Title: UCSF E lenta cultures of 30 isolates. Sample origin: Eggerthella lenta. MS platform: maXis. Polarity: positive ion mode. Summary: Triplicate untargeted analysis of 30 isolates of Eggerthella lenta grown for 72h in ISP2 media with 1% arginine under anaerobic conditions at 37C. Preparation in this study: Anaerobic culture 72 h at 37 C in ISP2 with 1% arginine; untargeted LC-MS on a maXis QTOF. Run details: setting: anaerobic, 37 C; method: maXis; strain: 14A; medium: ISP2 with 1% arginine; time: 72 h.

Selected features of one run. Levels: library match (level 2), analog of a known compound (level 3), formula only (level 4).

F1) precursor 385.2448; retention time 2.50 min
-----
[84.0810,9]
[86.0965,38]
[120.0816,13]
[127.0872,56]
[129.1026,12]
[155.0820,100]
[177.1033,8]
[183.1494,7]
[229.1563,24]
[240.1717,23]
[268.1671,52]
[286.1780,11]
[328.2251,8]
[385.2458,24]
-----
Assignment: C18H33N4O5+; most likely C18H32N4O5 as [M+H]+. No structure assigned. Likely class: Polypeptides.
Assigned peaks: 84.0810: C5H10N+; 86.0965: C5H12N+; 120.0816: C8H10N+; 127.0872: C6H11N2O+; 129.1026: C6H13N2O+; 155.0820: C7H11N2O2+; 177.1033: C10H13N2O+; 183.1494: C10H19N2O+; 229.1563: C11H21N2O3+; 240.1717: C12H22N3O2+; 268.1671: C13H22N3O3+; 385.2458: C18H33N4O5+ precursor

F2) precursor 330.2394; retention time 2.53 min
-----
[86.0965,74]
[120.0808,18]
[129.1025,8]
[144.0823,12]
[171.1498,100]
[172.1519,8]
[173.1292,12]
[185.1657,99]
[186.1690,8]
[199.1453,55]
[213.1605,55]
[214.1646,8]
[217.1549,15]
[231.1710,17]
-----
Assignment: C16H32N3O4+; most likely C16H31N3O4 as [M+H]+. No structure assigned.
Candidates for C16H31N3O4 [M+H]+, with the chance of each: Leu-Val-Val, CC(C)CC(N)C(=O)NC(C(=O)NC(C(=O)O)C(C)C)C(C)C (0.08); Ile-Val-Val, CCC(C)C(N)C(=O)NC(C(=O)NC(C(=O)O)C(C)C)C(C)C (0.04); other (0.88)
Assigned peaks: 86.0965: C5H12N+; 120.0808: C8H10N+; 129.1025: C6H13N2O+; 171.1498: C9H19N2O+; 173.1292: C8H17N2O2+; 185.1657: C10H21N2O+; 199.1453: C10H19N2O2+; 213.1605: C11H21N2O2+; 217.1549: C10H21N2O3+; 231.1710: C11H23N2O3+ (loss of C5H9NO)

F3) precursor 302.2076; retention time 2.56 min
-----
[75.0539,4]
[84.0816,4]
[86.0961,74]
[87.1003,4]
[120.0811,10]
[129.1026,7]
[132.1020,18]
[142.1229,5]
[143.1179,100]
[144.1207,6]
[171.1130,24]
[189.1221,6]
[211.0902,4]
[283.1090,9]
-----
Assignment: C14H28N3O4+; most likely C14H27N3O4 as [M+H]+. No structure assigned.
Candidates for C14H27N3O4 [M+H]+, with the chance of each: Gly-Ile-Ile, CCC(C)C(NC(=O)C(NC(=O)CN)C(C)CC)C(=O)O (0.17); Gly-Leu-Ile, CCC(C)C(NC(=O)C(CC(C)C)NC(=O)CN)C(=O)O (0.05); Gly-Ile-Leu, CCC(C)C(NC(=O)CN)C(=O)NC(CC(C)C)C(=O)O (0.04); other (0.74)
Assigned peaks: 86.0961: C5H12N+; 120.0811: C8H10N+; 129.1026: C6H13N2O+; 132.1020: C6H14NO2+; 142.1229: C8H16NO+; 143.1179: C7H15N2O+; 171.1130: C8H15N2O2+

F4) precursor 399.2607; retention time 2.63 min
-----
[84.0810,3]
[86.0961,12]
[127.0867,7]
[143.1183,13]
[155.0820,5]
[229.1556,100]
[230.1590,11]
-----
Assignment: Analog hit: diprotin A | CCC(C)C(N)C(=O)N1CCCC1C(=O)NC(C(=O)O)C(C)CC | [M+H]+ | delta +57.0215 | +C2H3NO. That gives C19H34N4O5 ([M+H]+). Treat the relationship as a lead only.
Assigned peaks: 84.0810: C5H10N+; 86.0961: C5H12N+; 127.0867: C6H11N2O+; 143.1183: C7H15N2O+; 155.0820: C7H11N2O2+; 229.1556: C11H21N2O3+

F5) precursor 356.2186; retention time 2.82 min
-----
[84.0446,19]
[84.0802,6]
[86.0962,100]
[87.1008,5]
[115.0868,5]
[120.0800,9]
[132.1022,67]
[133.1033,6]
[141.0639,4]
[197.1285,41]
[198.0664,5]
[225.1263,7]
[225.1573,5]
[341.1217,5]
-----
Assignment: Ion formula C17H30N3O5+; adduct and structure open.
Assigned peaks: 84.0446: C4H6NO+; 84.0802: C5H10N+; 86.0962: C5H12N+; 115.0868: C5H11N2O+; 132.1022: C6H14NO2+; 197.1285: C10H17N2O2+

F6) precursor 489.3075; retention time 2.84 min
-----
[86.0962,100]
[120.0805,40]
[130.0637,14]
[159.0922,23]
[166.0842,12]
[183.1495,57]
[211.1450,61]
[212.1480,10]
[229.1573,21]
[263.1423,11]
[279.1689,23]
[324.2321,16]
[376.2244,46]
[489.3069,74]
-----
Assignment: C26H41N4O5+; most likely C26H40N4O5 as [M+H]+. No structure assigned. Likely class: Polypeptides.
Assigned peaks: 86.0962: C5H12N+; 120.0805: C8H10N+; 159.0922: C10H11N2+; 183.1495: C10H19N2O+; 211.1450: C11H19N2O2+; 229.1573: C14H19N3+•; 324.2321: C22H30NO+; 376.2244: C20H30N3O4+; 489.3069: C26H41N4O5+ precursor

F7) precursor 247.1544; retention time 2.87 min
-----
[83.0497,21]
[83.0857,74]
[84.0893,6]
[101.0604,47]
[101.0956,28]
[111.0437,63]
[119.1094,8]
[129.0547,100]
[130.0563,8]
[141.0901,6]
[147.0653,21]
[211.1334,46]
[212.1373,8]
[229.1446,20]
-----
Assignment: C12H23O5+; most likely C12H22O5 as [M+H]+. No structure assigned.
Candidates for C12H22O5 [M+H]+, with the chance of each: 6-(6-hydroxyhexoxy)-6-oxohexanoic acid, O=C(O)CCCCC(=O)OCCCCCCO (in silico) (0.06); 6-(3-hydroxyhexoxy)-6-oxohexanoic acid, CCCC(O)CCOC(=O)CCCCC(=O)O (0.06); 6-(4-hydroxyhexoxy)-6-oxohexanoic acid, CCC(O)CCCOC(=O)CCCCC(=O)O (0.04); 6-(2-hydroxyhexoxy)-6-oxohexanoic acid, CCCCC(O)COC(=O)CCCCC(=O)O (0.04); other (0.80)
Assigned peaks: 83.0497: C5H7O+; 83.0857: C6H11+; 101.0604: C5H9O2+; 101.0956: C6H13O+; 111.0437: C6H7O2+; 129.0547: C6H9O3+; 147.0653: C6H11O4+; 211.1334: C12H19O3+ (loss of 2 H2O); 229.1446: C12H21O4+ (loss of H2O)

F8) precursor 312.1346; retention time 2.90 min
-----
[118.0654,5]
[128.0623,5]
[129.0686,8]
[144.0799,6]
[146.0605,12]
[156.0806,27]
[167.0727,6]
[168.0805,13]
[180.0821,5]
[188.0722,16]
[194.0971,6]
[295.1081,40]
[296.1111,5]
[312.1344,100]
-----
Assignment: Ion formula C17H18N3O3+; adduct and structure open.
Assigned peaks: 118.0654: C8H8N+; 128.0623: C10H8+•; 146.0605: C9H8NO+; 156.0806: C11H10N+; 167.0727: C12H9N+•; 168.0805: C12H10N+; 180.0821: C13H10N+; 194.0971: C14H12N+; 295.1081: C17H15N2O3+ (loss of NH3); 312.1344: C17H18N3O3+ precursor

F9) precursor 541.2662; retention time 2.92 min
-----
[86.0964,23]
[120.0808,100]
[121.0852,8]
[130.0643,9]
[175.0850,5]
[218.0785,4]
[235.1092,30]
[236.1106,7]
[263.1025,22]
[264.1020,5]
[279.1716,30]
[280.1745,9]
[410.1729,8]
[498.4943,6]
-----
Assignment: C28H37N4O7+; most likely C28H36N4O7 as [M+H]+. No structure assigned. Likely class: Polypeptides.
Assigned peaks: 86.0964: C5H12N+; 120.0808: C8H10N+; 218.0785: C7H12N3O5+; 235.1092: C12H15N2O3+; 263.1025: C13H15N2O4+; 264.1020: C17H14NO2+; 279.1716: C15H23N2O3+; 410.1729: C22H24N3O5+

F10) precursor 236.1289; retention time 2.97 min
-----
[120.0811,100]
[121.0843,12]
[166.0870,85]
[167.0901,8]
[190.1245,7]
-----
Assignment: Putatively Phe-C4:0 (C13H17NO3, [M+H]+): CCCC(=O)NC(Cc1ccccc1)C(=O)O.
Assigned peaks: 120.0811: C8H10N+ phenylalanine immonium; 166.0870: C9H12NO2+ (piece *NC(Cc1ccccc1)C(=O)O)

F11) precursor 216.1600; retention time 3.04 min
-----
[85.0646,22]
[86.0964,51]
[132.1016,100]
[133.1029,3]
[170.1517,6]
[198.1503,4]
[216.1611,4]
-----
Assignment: C11H22NO3+; most likely C11H21NO3 as [M+H]+. No structure assigned. Likely class: Carboxylic acids and derivatives.
Candidates for C11H21NO3 [M+H]+, with the chance of each: 4-methyl-2-(3-methylbutanoylamino)pentanoic acid, CC(C)CC(=O)NC(CC(C)C)C(=O)O (in silico) (0.05); 4-methyl-2-(2-methylbutanoylamino)pentanoic acid, CCC(C)C(=O)NC(CC(C)C)C(=O)O (0.05); other (0.90)
Assigned peaks: 85.0646: C5H9O+; 86.0964: C5H12N+; 132.1016: C6H14NO2+ (loss of C5H8O); 216.1611: C11H22NO3+ precursor

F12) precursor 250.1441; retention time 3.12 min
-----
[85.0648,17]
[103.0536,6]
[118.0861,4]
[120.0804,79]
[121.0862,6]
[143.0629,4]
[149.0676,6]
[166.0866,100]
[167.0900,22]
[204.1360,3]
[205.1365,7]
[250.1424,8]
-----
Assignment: Ion formula C14H20NO3+; adduct and structure open. Likely class: Carboxylic acids and derivatives.
Assigned peaks: 85.0648: C5H9O+; 103.0536: C8H7+; 118.0861: C5H12NO2+; 120.0804: C8H10N+; 166.0866: C9H12NO2+ (loss of C5H8O); 250.1424: C14H20NO3+ precursor

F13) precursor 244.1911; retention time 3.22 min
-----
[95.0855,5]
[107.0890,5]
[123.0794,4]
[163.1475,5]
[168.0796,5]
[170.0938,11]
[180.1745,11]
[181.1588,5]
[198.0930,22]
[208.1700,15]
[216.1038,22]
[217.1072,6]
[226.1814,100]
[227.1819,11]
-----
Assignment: C13H26NO3+; most likely C13H25NO3 as [M+H]+. No structure assigned.
Assigned peaks: 95.0855: C7H11+; 163.1475: C12H19+ (loss of CH7NO3); 180.1745: C12H22N+ (loss of CH2O2 + H2O); 181.1588: C12H21O+ (loss of CH5NO2); 208.1700: C13H22NO+ (loss of 2 H2O); 226.1814: C13H24NO2+ (loss of H2O)

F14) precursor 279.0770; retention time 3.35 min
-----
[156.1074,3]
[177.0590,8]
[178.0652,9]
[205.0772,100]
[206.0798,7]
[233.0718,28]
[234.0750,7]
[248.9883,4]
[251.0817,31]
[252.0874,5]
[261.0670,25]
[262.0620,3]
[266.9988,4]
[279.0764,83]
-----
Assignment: C16H11N2O3+; most likely C16H10N2O3 as [M+H]+. No structure assigned.
Candidates for C16H10N2O3 [M+H]+, with the chance of each: 1-(furan-3-yl)-9H-pyrido[3,4-b]indole-3-carboxylic acid, O=C(O)c1cc2c([nH]c3ccccc32)c(-c2ccoc2)n1 (0.16); Dehydroxymethylflazine, O=C(O)c1cc2c([nH]c3ccccc32)c(-c2ccco2)n1 (0.15); other (0.69)
Assigned peaks: 178.0652: C13H8N+; 205.0772: C14H9N2+ (loss of C2H2O3); 233.0718: C15H9N2O+ (loss of CH2O2); 251.0817: C15H11N2O2+ (loss of CO); 261.0670: C16H9N2O2+ (loss of H2O); 279.0764: C16H11N2O3+ precursor

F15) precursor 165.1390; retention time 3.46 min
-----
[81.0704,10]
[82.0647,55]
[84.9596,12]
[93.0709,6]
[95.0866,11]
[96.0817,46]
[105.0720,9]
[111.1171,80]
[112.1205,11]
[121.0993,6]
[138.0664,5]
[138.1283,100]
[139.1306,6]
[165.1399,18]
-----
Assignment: C10H17N2+; most likely C10H16N2 as [M+H]+. No structure assigned.
Candidates for C10H16N2 [M+H]+, with the chance of each: 2,5-diisocyano-2,5-dimethylhexane, [C-]#[N+]C(C)(C)CCC(C)(C)[N+]#[C-] (0.30); 1,8-diisocyanooctane, [C-]#[N+]CCCCCCCC[N+]#[C-] (0.15); 2,2,5,5-tetramethylhexanedinitrile, CC(C)(C#N)CCC(C)(C)C#N (0.11); 2,5-diisocyano-2,4-dimethylhexane, [C-]#[N+]C(C)C(C)CC(C)(C)[N+]#[C-] (0.05); other (0.39)
Assigned peaks: 81.0704: C6H9+ (loss of C4H8N2); 82.0647: C5H8N+ (loss of C5H9N); 93.0709: C7H9+ (loss of C3H8N2); 95.0866: C7H11+ (loss of C3H6N2); 96.0817: C6H10N+ (loss of C4H7N); 111.1171: C8H15+ (loss of C2H2N2); 138.1283: C9H16N+ (loss of HCN); 165.1399: C10H17N2+ precursor

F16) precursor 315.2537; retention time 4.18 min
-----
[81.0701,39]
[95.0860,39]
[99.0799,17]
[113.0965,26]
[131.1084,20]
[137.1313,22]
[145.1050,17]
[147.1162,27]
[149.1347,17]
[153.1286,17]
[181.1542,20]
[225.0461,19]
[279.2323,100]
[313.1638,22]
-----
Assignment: Ion formula C18H35O4+; adduct and structure open.
Assigned peaks: 81.0701: C6H9+; 95.0860: C7H11+; 99.0799: C6H11O+; 113.0965: C7H13O+; 147.1162: C11H15+; 153.1286: C10H17O+; 279.2323: C18H31O2+ (loss of 2 H2O)

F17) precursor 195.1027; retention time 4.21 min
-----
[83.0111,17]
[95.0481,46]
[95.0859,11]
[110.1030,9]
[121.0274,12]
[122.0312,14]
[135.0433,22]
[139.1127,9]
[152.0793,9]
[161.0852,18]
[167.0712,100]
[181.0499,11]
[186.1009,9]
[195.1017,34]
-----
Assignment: C11H15O3+; most likely C11H14O3 as [M+H]+. No structure assigned.
Candidates for C11H14O3 [M+H]+, with the chance of each: Butyl paraben, CCCCOC(=O)c1ccc(O)cc1 (0.10); Ethyl 4-ethoxybenzoate, CCOC(=O)c1ccc(OCC)cc1 (0.05); other (0.85)
Assigned peaks: 95.0859: C7H11+; 135.0433: C8H7O2+ (loss of C3H8O); 139.1127: C9H15O+ (loss of C2O2); 167.0712: C9H11O3+ (loss of C2H4); 195.1017: C11H15O3+ precursor

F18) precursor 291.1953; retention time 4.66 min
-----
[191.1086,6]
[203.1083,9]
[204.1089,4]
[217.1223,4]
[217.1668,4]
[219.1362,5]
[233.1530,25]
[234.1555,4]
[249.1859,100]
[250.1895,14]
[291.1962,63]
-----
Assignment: Ion formula C18H27O3+; adduct and structure open.
Candidates, with the chance of each: COC(=O)CC(O)c1cc(C(C)(C)C)c(O)c(C(C)(C)C)c1 as [M+H-H2O]+ (0.08); 1-(3,5-ditert-butyl-4-hydroxyphenyl)butane-1,3-dione, CC(=O)CC(=O)c1cc(C(C)(C)C)c(O)c(C(C)(C)C)c1 as [M+H]+ (0.05); other (0.87)
Assigned peaks: 203.1083: C13H15O2+ (loss of C5H12O); 217.1223: C14H17O2+ (loss of C4H10O); 233.1530: C15H21O2+ (loss of C3H6O); 249.1859: C16H25O2+ (loss of C2H2O); 291.1962: C18H27O3+ precursor

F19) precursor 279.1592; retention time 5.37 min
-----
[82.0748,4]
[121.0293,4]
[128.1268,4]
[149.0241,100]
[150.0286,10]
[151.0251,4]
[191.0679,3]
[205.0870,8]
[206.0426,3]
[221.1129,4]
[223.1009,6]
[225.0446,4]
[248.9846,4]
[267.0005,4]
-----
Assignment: C16H23O4+; most likely C16H22O4 as [M+H]+. No structure assigned. Likely class: Benzene and substituted derivatives.
Candidates for C16H22O4 [M+H]+, with the chance of each: Dibutyl phthalate, CCCCOC(=O)c1ccccc1C(=O)OCCCC (0.16); Octyl hydrogen phthalate, CCCCCCCCOC(=O)c1ccccc1C(=O)O (0.04); Diisobutyl phthalate, CC(C)COC(=O)c1ccccc1C(=O)OCC(C)C (0.04); Butyl isobutyl phthalate, CCCCOC(=O)c1ccccc1C(=O)OCC(C)C (0.03); other (0.73)
Assigned peaks: 149.0241: C8H5O3+; 205.0870: C12H13O3+ (loss of C4H10O)

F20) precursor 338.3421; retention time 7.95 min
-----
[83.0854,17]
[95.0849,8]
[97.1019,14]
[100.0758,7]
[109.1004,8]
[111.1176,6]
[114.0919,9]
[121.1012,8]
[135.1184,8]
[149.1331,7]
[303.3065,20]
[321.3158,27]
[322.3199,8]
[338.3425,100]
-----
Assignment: C22H43NO, seen as [M+H]+: FA 22:1 amide.
Assigned peaks: 83.0854: C6H11+; 95.0849: C7H11+; 97.1019: C7H13+; 100.0758: C5H10NO+; 109.1004: C8H13+; 111.1176: C8H15+; 114.0919: C6H12NO+; 121.1012: C9H13+; 149.1331: C11H17+; 303.3065: C22H39+ (loss of H2O + NH3); 321.3158: C22H41O+ (loss of NH3); 338.3425: C22H44NO+ precursor

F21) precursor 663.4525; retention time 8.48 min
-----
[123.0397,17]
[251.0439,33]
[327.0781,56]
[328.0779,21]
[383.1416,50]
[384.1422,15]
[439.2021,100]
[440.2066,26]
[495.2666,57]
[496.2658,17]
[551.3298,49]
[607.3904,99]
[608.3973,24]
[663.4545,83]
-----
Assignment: Level 3: C42H63O4P | [M+H]+ | Tris(2,4-di-tert-butylphenyl)phosphate or isomer | CC(C)(C)c1ccc(OP(=O)(Oc2ccc(C(C)(C)C)cc2C(C)(C)C)Oc2ccc(C(C)(C)C)cc2C(C)(C)C)c(C(C)(C)C)c1.
Assigned peaks: 327.0781: C18H16O4P+; 383.1416: C22H24O4P+; 439.2021: C26H32O4P+; 495.2666: C30H40O4P+; 551.3298: C34H48O4P+; 607.3904: C38H56O4P+ (loss of C4H8); 608.3973: C38H57O4P+•; 663.4545: C42H64O4P+ precursor
